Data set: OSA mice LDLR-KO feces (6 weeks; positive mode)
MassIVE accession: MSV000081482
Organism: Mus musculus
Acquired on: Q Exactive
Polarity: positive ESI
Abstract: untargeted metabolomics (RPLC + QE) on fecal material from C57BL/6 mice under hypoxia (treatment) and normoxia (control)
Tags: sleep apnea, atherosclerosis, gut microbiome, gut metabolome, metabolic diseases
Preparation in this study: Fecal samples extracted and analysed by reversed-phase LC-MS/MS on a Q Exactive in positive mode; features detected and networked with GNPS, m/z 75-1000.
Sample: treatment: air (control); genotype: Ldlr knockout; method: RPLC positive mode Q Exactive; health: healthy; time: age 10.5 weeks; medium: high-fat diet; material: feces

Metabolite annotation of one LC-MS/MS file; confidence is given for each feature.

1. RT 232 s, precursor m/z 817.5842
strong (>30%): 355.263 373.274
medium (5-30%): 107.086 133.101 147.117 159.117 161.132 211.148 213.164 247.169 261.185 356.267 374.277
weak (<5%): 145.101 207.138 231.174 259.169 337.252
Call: Ion formula C48H81O10+; adduct and structure open. Class: Steroids and steroid derivatives.
Peak assignments: m/z 107.086 C8H11+ | m/z 133.101 C10H13+ | m/z 145.101 C11H13+ | m/z 147.117 C11H15+ | m/z 159.117 C12H15+ | m/z 161.132 C12H17+ | m/z 207.138 C13H19O2+ | m/z 211.148 C16H19+ | m/z 213.164 C16H21+ | m/z 231.174 C16H23O+ | m/z 247.169 C16H23O2+ | m/z 259.169 C17H23O2+ | m/z 261.185 C17H25O2+ | m/z 337.252 C24H33O+ | m/z 355.263 C24H35O2+ | m/z 373.274 C24H37O3+
Candidates for C24H40O5 [2M+H]+, with the chance of each: 0.30 cholic acid, CC(CCC(=O)O)C1CCC2C3C(O)CC4CC(O)CCC4(C)C3CC(O)C12C | 0.70 none of these

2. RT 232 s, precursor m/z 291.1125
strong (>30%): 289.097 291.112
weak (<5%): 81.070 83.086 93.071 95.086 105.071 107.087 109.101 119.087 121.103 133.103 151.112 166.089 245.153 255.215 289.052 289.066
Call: No confident match or formula.

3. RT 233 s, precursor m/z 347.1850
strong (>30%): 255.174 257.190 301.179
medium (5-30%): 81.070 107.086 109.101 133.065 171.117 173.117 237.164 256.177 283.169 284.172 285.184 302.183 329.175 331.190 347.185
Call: Ion formula C20H27O5+; adduct and structure open.
Peak assignments: m/z 81.070 C6H9+ | m/z 107.086 C8H11+ | m/z 109.101 C8H13+ | m/z 133.065 C9H9O+ | m/z 171.117 C13H15+ | m/z 173.117 C9H17O3+ | m/z 237.164 C18H21+ | m/z 255.174 C18H23O+ loss of C2H4O4 | m/z 257.190 C18H25O+ loss of C2H2O4 | m/z 283.169 C19H23O2+ loss of CH2O2 + H2O | m/z 285.184 C19H25O2+ loss of CH2O3 | m/z 301.179 C19H25O3+ loss of CH2O2 | m/z 329.175 C20H25O4+ loss of H2O | m/z 347.185 C20H27O5+ (precursor)

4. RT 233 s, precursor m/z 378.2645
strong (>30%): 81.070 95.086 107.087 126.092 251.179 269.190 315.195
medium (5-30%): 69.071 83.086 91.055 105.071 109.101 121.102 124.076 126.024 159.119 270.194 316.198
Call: Ion formula C22H36NO4+; adduct and structure open.
Peak assignments: m/z 69.071 C5H9+ | m/z 81.070 C6H9+ | m/z 83.086 C6H11+ | m/z 91.055 C7H7+ | m/z 95.086 C7H11+ | m/z 109.101 C8H13+ | m/z 121.102 C9H13+ | m/z 251.179 C19H23+ | m/z 269.190 C19H25O+ | m/z 315.195 C20H27O3+ loss of C2H9NO

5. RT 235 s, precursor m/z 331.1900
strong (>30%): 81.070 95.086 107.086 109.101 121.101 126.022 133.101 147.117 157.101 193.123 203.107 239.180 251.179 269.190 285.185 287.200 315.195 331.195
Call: Unknown.

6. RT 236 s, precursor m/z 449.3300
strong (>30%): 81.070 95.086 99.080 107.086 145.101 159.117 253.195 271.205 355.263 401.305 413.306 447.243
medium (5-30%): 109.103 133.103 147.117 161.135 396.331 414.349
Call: Ion formula C27H45O5+; adduct and structure open.
Peak assignments: m/z 81.070 C6H9+ | m/z 95.086 C7H11+ | m/z 99.080 C6H11O+ | m/z 107.086 C8H11+ | m/z 145.101 C11H13+ | m/z 147.117 C11H15+ | m/z 159.117 C12H15+ | m/z 271.205 C19H27O+ | m/z 355.263 C24H35O2+ loss of C3H10O3 | m/z 401.305 C26H41O3+ loss of CH4O2 | m/z 413.306 C27H41O3+ loss of 2 H2O
Candidates for C27H44O5 [M+H]+, with the chance of each: 0.14 CC1CCC2(OC1)OC1CC3C4CC(O)C5CC(O)CCC5(C)C4CCC3(C)C1C2(C)O | 0.86 none of these

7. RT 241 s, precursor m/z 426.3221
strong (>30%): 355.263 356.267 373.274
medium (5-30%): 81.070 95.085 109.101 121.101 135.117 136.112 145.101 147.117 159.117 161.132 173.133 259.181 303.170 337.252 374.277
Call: Ion formula C24H44NO5+; adduct and structure open. Class: Steroids and steroid derivatives.
Peak assignments: m/z 81.070 C6H9+ | m/z 95.085 C7H11+ | m/z 109.101 C8H13+ | m/z 121.101 C9H13+ | m/z 135.117 C10H15+ | m/z 145.101 C11H13+ | m/z 147.117 C11H15+ | m/z 159.117 C12H15+ | m/z 161.132 C12H17+ | m/z 173.133 C13H17+ | m/z 337.252 C24H33O+ loss of H11NO4 | m/z 355.263 C24H35O2+ loss of H9NO3 | m/z 373.274 C24H37O3+ loss of 2 H2O + NH3

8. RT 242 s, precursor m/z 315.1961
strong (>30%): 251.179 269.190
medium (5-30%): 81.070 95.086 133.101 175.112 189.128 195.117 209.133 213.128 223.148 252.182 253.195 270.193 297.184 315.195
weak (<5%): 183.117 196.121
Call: Ion formula C20H27O3+; adduct and structure open. Class: Prenol lipids.
Peak assignments: m/z 81.070 C6H9+ | m/z 95.086 C7H11+ | m/z 133.101 C10H13+ | m/z 175.112 C12H15O+ | m/z 183.117 C14H15+ | m/z 189.128 C13H17O+ | m/z 195.117 C15H15+ | m/z 209.133 C16H17+ | m/z 213.128 C15H17O+ | m/z 223.148 C17H19+ loss of C3H8O3 | m/z 251.179 C19H23+ loss of CH2O2 + H2O | m/z 253.195 C19H25+ loss of CH2O3 | m/z 269.190 C19H25O+ loss of CH2O2 | m/z 297.184 C20H25O2+ loss of H2O | m/z 315.195 C20H27O3+ (precursor)

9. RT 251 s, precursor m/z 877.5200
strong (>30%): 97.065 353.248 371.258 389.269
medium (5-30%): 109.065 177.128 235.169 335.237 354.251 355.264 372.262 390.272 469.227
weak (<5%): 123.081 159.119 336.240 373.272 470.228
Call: Unassigned.

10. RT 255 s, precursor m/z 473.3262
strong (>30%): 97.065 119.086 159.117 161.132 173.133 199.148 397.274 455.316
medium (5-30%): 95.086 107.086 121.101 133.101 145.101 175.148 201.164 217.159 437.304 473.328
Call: Ion formula C29H45O5+; adduct and structure open.
Peak assignments: m/z 95.086 C7H11+ | m/z 97.065 C6H9O+ | m/z 107.086 C8H11+ | m/z 119.086 C9H11+ | m/z 121.101 C9H13+ | m/z 133.101 C10H13+ | m/z 145.101 C11H13+ | m/z 159.117 C12H15+ | m/z 161.132 C12H17+ | m/z 173.133 C13H17+ | m/z 175.148 C13H19+ | m/z 199.148 C15H19+ | m/z 201.164 C15H21+ | m/z 217.159 C15H21O+ | m/z 397.274 C26H37O3+ loss of C3H8O2 | m/z 437.304 C29H41O3+ loss of 2 H2O | m/z 455.316 C29H43O4+ loss of H2O | m/z 473.328 C29H45O5+ (precursor)

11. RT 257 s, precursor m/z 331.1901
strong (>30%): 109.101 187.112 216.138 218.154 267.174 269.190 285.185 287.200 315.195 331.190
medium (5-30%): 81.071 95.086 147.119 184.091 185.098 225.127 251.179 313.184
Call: Ion formula C20H27O4+; adduct and structure open.
Peak assignments: m/z 81.071 C6H9+ | m/z 95.086 C7H11+ | m/z 109.101 C8H13+ | m/z 187.112 C13H15O+ | m/z 225.127 C16H17O+ | m/z 251.179 C19H23+ loss of CH4O4 | m/z 267.174 C19H23O+ loss of CH2O2 + H2O | m/z 269.190 C19H25O+ loss of CH2O3 | m/z 285.185 C19H25O2+ loss of CH2O2 | m/z 287.200 C19H27O2+ loss of CO2 | m/z 331.190 C20H27O4+ (precursor)

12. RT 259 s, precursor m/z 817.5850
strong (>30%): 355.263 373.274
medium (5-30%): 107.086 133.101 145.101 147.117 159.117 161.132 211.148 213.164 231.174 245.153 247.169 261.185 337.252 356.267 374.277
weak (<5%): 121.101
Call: Ion formula C48H81O10+; adduct and structure open. Class: Steroids and steroid derivatives.
Peak assignments: m/z 107.086 C8H11+ | m/z 121.101 C9H13+ | m/z 133.101 C10H13+ | m/z 145.101 C11H13+ | m/z 147.117 C11H15+ | m/z 159.117 C12H15+ | m/z 161.132 C12H17+ | m/z 211.148 C16H19+ | m/z 213.164 C16H21+ | m/z 231.174 C16H23O+ | m/z 245.153 C16H21O2+ | m/z 247.169 C16H23O2+ | m/z 261.185 C17H25O2+ | m/z 337.252 C24H33O+ | m/z 355.263 C24H35O2+ | m/z 373.274 C24H37O3+
Candidates for C24H40O5 [2M+H]+, with the chance of each: 0.30 cholic acid, CC(CCC(=O)O)C1CCC2C3C(O)CC4CC(O)CCC4(C)C3CC(O)C12C | 0.70 none of these

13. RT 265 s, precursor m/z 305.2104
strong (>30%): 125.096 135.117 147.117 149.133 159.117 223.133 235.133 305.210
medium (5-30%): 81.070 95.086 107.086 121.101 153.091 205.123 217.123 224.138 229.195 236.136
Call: Ion formula C19H29O3+; adduct and structure open.
Peak assignments: m/z 81.070 C6H9+ | m/z 95.086 C7H11+ | m/z 107.086 C8H11+ | m/z 121.101 C9H13+ | m/z 125.096 C8H13O+ | m/z 135.117 C10H15+ | m/z 147.117 C11H15+ | m/z 149.133 C11H17+ | m/z 153.091 C9H13O2+ | m/z 159.117 C12H15+ | m/z 205.123 C13H17O2+ | m/z 217.123 C14H17O2+ loss of C5H12O | m/z 223.133 C13H19O3+ loss of C6H10 | m/z 229.195 C17H25+ loss of C2H4O3 | m/z 235.133 C14H19O3+ loss of C5H10 | m/z 305.210 C19H29O3+ (precursor)

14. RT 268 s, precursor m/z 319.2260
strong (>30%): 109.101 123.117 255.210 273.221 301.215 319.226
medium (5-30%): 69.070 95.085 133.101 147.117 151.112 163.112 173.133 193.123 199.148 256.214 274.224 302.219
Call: Ion formula C20H31O3+; adduct and structure open. Class: Prenol lipids.
Peak assignments: m/z 69.070 C5H9+ | m/z 95.085 C7H11+ | m/z 109.101 C8H13+ | m/z 123.117 C9H15+ | m/z 133.101 C10H13+ | m/z 147.117 C11H15+ | m/z 151.112 C10H15O+ | m/z 163.112 C11H15O+ | m/z 173.133 C13H17+ | m/z 193.123 C12H17O2+ | m/z 199.148 C15H19+ | m/z 255.210 C19H27+ loss of CH2O2 + H2O | m/z 273.221 C19H29O+ loss of CH2O2 | m/z 301.215 C20H29O2+ loss of H2O | m/z 319.226 C20H31O3+ (precursor)

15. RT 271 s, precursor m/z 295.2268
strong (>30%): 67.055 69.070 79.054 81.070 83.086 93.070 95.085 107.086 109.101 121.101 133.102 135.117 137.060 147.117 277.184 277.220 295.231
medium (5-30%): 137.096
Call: Ion formula C18H31O3+; adduct and structure open.
Peak assignments: m/z 67.055 C5H7+ | m/z 69.070 C5H9+ | m/z 79.054 C6H7+ | m/z 81.070 C6H9+ | m/z 83.086 C6H11+ | m/z 93.070 C7H9+ | m/z 95.085 C7H11+ | m/z 107.086 C8H11+ | m/z 109.101 C8H13+ | m/z 121.101 C9H13+ | m/z 133.102 C10H13+ | m/z 135.117 C10H15+ | m/z 137.060 C8H9O2+ | m/z 137.096 C9H13O+ | m/z 147.117 C11H15+

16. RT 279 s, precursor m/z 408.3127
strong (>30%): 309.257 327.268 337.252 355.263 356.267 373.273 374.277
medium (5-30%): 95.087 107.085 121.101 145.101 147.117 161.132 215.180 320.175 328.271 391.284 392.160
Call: C24H38O4, [M+NH4]+: 12-Ketolithocholic acid or an isomer (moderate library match). CC(CCC(=O)O)C1CCC2C3CCC4CC(O)CCC4(C)C3CC(=O)C12C.
Peak assignments: m/z 95.087 C7H11+ | m/z 107.085 C8H11+ | m/z 121.101 C9H13+ | m/z 145.101 C11H13+ | m/z 147.117 C11H15+ | m/z 161.132 C12H17+ | m/z 215.180 C16H23+ | m/z 309.257 C23H33+ loss of CH9NO4 | m/z 337.252 C24H33O+ loss of H9NO3 | m/z 355.263 C24H35O2+ loss of 2 H2O + NH3 | m/z 373.273 C24H37O3+ loss of H2O + NH3 | m/z 391.284 C24H39O4+ loss of NH3

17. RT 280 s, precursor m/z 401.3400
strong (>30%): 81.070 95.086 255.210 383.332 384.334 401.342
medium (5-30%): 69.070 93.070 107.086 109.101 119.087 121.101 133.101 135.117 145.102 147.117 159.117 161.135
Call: [M+H-2H2O]+ of C27H48O4. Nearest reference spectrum 5beta-Cholestane-3alpha,7alpha,12alpha,26-tetrol, CC(CO)CCCC(C)C1CCC2C3C(O)CC4CC(O)CCC4(C)C3CC(O)C12C; the fit is partial, so an isomer is as likely. Belongs to Steroids and steroid derivatives.
Peak assignments: m/z 95.086 C7H11+ | m/z 107.086 C8H11+ | m/z 109.101 C8H13+ | m/z 121.101 C9H13+ | m/z 133.101 C10H13+ | m/z 135.117 C10H15+ | m/z 145.102 C11H13+ | m/z 147.117 C11H15+ | m/z 159.117 C12H15+ | m/z 255.210 C19H27+ | m/z 383.332 C27H43O+ loss of H2O | m/z 401.342 C27H45O2+ (precursor)

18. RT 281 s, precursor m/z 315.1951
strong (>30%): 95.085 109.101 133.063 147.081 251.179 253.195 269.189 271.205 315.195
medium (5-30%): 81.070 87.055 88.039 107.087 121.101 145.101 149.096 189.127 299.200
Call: Ion formula C20H27O3+; adduct and structure open.
Peak assignments: m/z 81.070 C6H9+ | m/z 95.085 C7H11+ | m/z 107.087 C8H11+ | m/z 109.101 C8H13+ | m/z 121.101 C9H13+ | m/z 145.101 C11H13+ | m/z 147.081 C10H11O+ | m/z 149.096 C10H13O+ | m/z 189.127 C13H17O+ | m/z 251.179 C19H23+ loss of CH2O2 + H2O | m/z 253.195 C19H25+ loss of CH2O3 | m/z 269.189 C19H25O+ loss of CH2O2 | m/z 271.205 C19H27O+ loss of CO2 | m/z 315.195 C20H27O3+ (precursor)

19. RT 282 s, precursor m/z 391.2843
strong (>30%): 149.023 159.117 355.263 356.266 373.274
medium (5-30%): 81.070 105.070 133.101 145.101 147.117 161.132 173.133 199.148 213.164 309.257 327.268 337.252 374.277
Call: Ion formula C24H39O4+; adduct and structure open.
Peak assignments: m/z 81.070 C6H9+ | m/z 105.070 C8H9+ | m/z 133.101 C10H13+ | m/z 145.101 C11H13+ | m/z 147.117 C11H15+ | m/z 149.023 C8H5O3+ | m/z 159.117 C12H15+ | m/z 161.132 C12H17+ | m/z 173.133 C13H17+ | m/z 199.148 C15H19+ | m/z 213.164 C16H21+ | m/z 309.257 C23H33+ loss of CH6O4 | m/z 327.268 C23H35O+ loss of CH2O2 + H2O | m/z 337.252 C24H33O+ loss of 3 H2O | m/z 355.263 C24H35O2+ loss of 2 H2O | m/z 373.274 C24H37O3+ loss of H2O

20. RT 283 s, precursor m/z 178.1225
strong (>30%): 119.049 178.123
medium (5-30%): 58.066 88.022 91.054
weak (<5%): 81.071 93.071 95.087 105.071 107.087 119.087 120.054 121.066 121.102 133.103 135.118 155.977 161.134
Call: Ion formula C11H16NO+; adduct and structure open.
Peak assignments: m/z 58.066 C3H8N+ | m/z 81.071 C6H9+ loss of C5H7NO | m/z 91.054 C7H7+ loss of C4H9NO | m/z 95.087 C7H11+ loss of C4H5NO | m/z 119.049 C8H7O+ loss of C3H9N | m/z 178.123 C11H16NO+ (precursor)
Candidates for C11H16NO [M]+, with the chance of each: 0.23 (3-formylphenyl)methyl-trimethylazanium, C[N+](C)(C)Cc1cccc(C=O)c1 | 0.23 (2-formylphenyl)methyl-trimethylazanium, C[N+](C)(C)Cc1ccccc1C=O | 0.16 trimethyl(phenacyl)azanium, C[N+](C)(C)CC(=O)c1ccccc1 | 0.04 (4-formylphenyl)methyl-trimethylazanium, C[N+](C)(C)Cc1ccc(C=O)cc1 | 0.34 none of these

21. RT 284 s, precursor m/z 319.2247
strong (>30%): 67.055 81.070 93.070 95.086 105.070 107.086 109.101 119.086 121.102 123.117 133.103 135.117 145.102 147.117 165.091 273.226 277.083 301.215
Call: Unassigned.

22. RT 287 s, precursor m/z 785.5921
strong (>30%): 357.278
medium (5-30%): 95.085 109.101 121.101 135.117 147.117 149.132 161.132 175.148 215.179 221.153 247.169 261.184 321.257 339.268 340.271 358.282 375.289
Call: Ion formula C48H81O8+; adduct and structure open. Class: Steroids and steroid derivatives.
Peak assignments: m/z 95.085 C7H11+ | m/z 109.101 C8H13+ | m/z 121.101 C9H13+ | m/z 135.117 C10H15+ | m/z 147.117 C11H15+ | m/z 149.132 C11H17+ | m/z 161.132 C12H17+ | m/z 175.148 C13H19+ | m/z 215.179 C16H23+ | m/z 221.153 C14H21O2+ | m/z 247.169 C16H23O2+ | m/z 261.184 C17H25O2+ | m/z 321.257 C24H33+ | m/z 339.268 C24H35O+ | m/z 357.278 C24H37O2+ | m/z 375.289 C24H39O3+
Candidates for C24H40O4 [2M+H]+, with the chance of each: 0.30 Deoxycholic acid, CC(CCC(=O)O)C1CCC2C3CCC4CC(O)CCC4(C)C3CC(O)C12C | 0.13 ChenoDeoxyCholic acid, CC(CCC(=O)O)C1CCC2C3C(O)CC4CC(O)CCC4(C)C3CCC12C | 0.05 Hyodeoxycholic acid, CC(CCC(=O)O)C1CCC2C3CC(O)C4CC(O)CCC4(C)C3CCC12C | 0.04 CC(CCC(=O)O)C1CCC2C3CCC4CC(O)CCC4(C)C3C(O)CC12C | 0.03 1beta,3alpha-Dihydroxy-5beta-cholan-24-oic Acid, CC(CCC(=O)O)C1CCC2C3CCC4CC(O)CC(O)C4(C)C3CCC12C | 0.45 none of these

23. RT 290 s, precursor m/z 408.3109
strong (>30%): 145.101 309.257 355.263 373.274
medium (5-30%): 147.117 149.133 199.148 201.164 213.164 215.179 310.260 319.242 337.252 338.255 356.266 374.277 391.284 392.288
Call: Formula C24H38O4, ion [M+NH4]+. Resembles 12-Ketolithocholic acid (CC(CCC(=O)O)C1CCC2C3CCC4CC(O)CCC4(C)C3CC(=O)C12C) but not peak for peak; possibly an isomer.
Peak assignments: m/z 145.101 C11H13+ | m/z 147.117 C11H15+ | m/z 149.133 C11H17+ | m/z 199.148 C15H19+ | m/z 201.164 C15H21+ | m/z 213.164 C16H21+ | m/z 215.179 C16H23+ | m/z 309.257 C23H33+ loss of CH9NO4 | m/z 337.252 C24H33O+ loss of H9NO3 | m/z 355.263 C24H35O2+ loss of 2 H2O + NH3 | m/z 373.274 C24H37O3+ loss of H2O + NH3 | m/z 391.284 C24H39O4+ loss of NH3

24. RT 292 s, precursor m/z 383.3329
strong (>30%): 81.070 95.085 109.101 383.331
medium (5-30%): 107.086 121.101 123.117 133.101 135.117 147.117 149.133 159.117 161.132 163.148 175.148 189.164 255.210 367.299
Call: Ion formula C27H43O+; adduct and structure open. Class: Steroids and steroid derivatives.
Peak assignments: m/z 81.070 C6H9+ | m/z 95.085 C7H11+ | m/z 107.086 C8H11+ | m/z 109.101 C8H13+ | m/z 121.101 C9H13+ | m/z 123.117 C9H15+ | m/z 133.101 C10H13+ | m/z 135.117 C10H15+ | m/z 147.117 C11H15+ | m/z 149.133 C11H17+ | m/z 159.117 C12H15+ | m/z 161.132 C12H17+ | m/z 163.148 C12H19+ | m/z 175.148 C13H19+ | m/z 189.164 C14H21+ | m/z 255.210 C19H27+ | m/z 367.299 C26H39O+ loss of CH4 | m/z 383.331 C27H43O+ (precursor)

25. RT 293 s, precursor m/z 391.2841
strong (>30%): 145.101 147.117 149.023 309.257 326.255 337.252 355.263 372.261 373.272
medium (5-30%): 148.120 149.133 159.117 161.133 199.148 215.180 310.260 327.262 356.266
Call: Formula C24H38O4, ion [M+H]+. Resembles 12-Ketolithocholic acid (CC(CCC(=O)O)C1CCC2C3CCC4CC(O)CCC4(C)C3CC(=O)C12C) but not peak for peak; possibly an isomer. Compound class: Steroids and steroid derivatives. Co-elutes with 23, which gives this ion as a fragment: possibly formed in the source.
Peak assignments: m/z 145.101 C11H13+ | m/z 147.117 C11H15+ | m/z 149.133 C11H17+ | m/z 159.117 C12H15+ | m/z 161.133 C12H17+ | m/z 199.148 C15H19+ | m/z 215.180 C16H23+ | m/z 309.257 C23H33+ loss of CH6O4 | m/z 337.252 C24H33O+ loss of 3 H2O | m/z 355.263 C24H35O2+ loss of 2 H2O | m/z 373.272 C24H37O3+ loss of H2O

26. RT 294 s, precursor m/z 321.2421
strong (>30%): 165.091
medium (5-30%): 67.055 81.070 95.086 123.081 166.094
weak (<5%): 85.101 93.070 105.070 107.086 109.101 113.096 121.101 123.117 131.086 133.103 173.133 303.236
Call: Ion formula C20H33O3+; adduct and structure open.
Peak assignments: m/z 67.055 C5H7+ | m/z 81.070 C6H9+ | m/z 95.086 C7H11+ | m/z 113.096 C7H13O+ | m/z 123.081 C8H11O+ | m/z 165.091 C10H13O2+

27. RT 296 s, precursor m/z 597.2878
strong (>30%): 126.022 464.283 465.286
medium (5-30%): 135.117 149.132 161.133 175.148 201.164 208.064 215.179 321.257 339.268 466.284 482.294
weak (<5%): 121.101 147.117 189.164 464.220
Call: [M+NH4]+ of C26H45NO9S2: Taurochenodeoxycholic acid 3-sulfate, CC(CCC(=O)NCCS(=O)(=O)O)C1CCC2C3C(O)CC4CC(OS(=O)(=O)O)CCC4(C)C3CCC12C, or an isomer much like it. Class: Steroids and steroid derivatives.
Peak assignments: m/z 121.101 C9H13+ | m/z 126.022 C2H8NO3S+ | m/z 135.117 C10H15+ | m/z 147.117 C11H15+ | m/z 149.132 C11H17+ | m/z 161.133 C12H17+ | m/z 175.148 C13H19+ | m/z 189.164 C14H21+ | m/z 201.164 C15H21+ | m/z 208.064 C7H14NO4S+ | m/z 215.179 C16H23+ | m/z 339.268 C24H35O+ | m/z 466.284 C22H44NO7S+ | m/z 482.294 C23H48NO5S2+
Candidates for C26H45NO9S2 [M+NH4]+, with the chance of each: 0.38 Taurochenodeoxycholic acid 3-sulfate, CC(CCC(=O)NCCS(=O)(=O)O)C1CCC2C3C(O)CC4CC(OS(=O)(=O)O)CCC4(C)C3CCC12C | 0.12 Taurochenodeoxycholic acid 7-sulfate, CC(CCC(=O)NCCS(=O)(=O)O)C1CCC2C3C(OS(=O)(=O)O)CC4CC(O)CCC4(C)C3CCC12C | 0.09 taurodeoxycholic acid 3-sulfate, CC(CCC(=O)NCCS(=O)(=O)O)C1CCC2C3CCC4CC(OS(=O)(=O)O)CCC4(C)C3CC(O)C12C | 0.41 none of these

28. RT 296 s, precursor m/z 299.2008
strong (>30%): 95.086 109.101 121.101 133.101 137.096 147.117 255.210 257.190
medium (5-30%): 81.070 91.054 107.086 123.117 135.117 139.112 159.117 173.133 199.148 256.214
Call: Ion formula C20H27O2+; adduct and structure open.
Peak assignments: m/z 81.070 C6H9+ | m/z 91.054 C7H7+ | m/z 95.086 C7H11+ | m/z 107.086 C8H11+ | m/z 109.101 C8H13+ | m/z 121.101 C9H13+ | m/z 123.117 C9H15+ | m/z 133.101 C10H13+ | m/z 135.117 C10H15+ | m/z 137.096 C9H13O+ | m/z 139.112 C9H15O+ | m/z 147.117 C11H15+ | m/z 159.117 C12H15+ | m/z 173.133 C13H17+ | m/z 199.148 C15H19+ | m/z 255.210 C19H27+ loss of CO2 | m/z 257.190 C18H25O+ loss of C2H2O
Candidates for C20H26O2 [M+H]+, with the chance of each: 0.10 CC(C=CC1=CCC2CC1C2(C)C)=CC=CC(C)=CC(=O)O | 0.08 3,4-didehydroretinoic acid, CC(C=CC1=C(C)C=CCC1(C)C)=CC=CC(C)=CC(=O)O | 0.82 none of these

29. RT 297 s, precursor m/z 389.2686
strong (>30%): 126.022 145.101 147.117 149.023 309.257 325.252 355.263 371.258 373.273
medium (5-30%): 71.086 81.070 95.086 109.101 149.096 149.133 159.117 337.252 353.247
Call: Ion formula C24H37O4+; adduct and structure open.
Peak assignments: m/z 71.086 C5H11+ | m/z 81.070 C6H9+ | m/z 95.086 C7H11+ | m/z 109.101 C8H13+ | m/z 145.101 C11H13+ | m/z 147.117 C11H15+ | m/z 149.023 C8H5O3+ | m/z 149.096 C10H13O+ | m/z 149.133 C11H17+ | m/z 159.117 C12H15+ | m/z 309.257 C23H33+ loss of CH4O4 | m/z 325.252 C23H33O+ loss of CH2O2 + H2O | m/z 353.247 C24H33O2+ loss of 2 H2O | m/z 371.258 C24H35O3+ loss of H2O
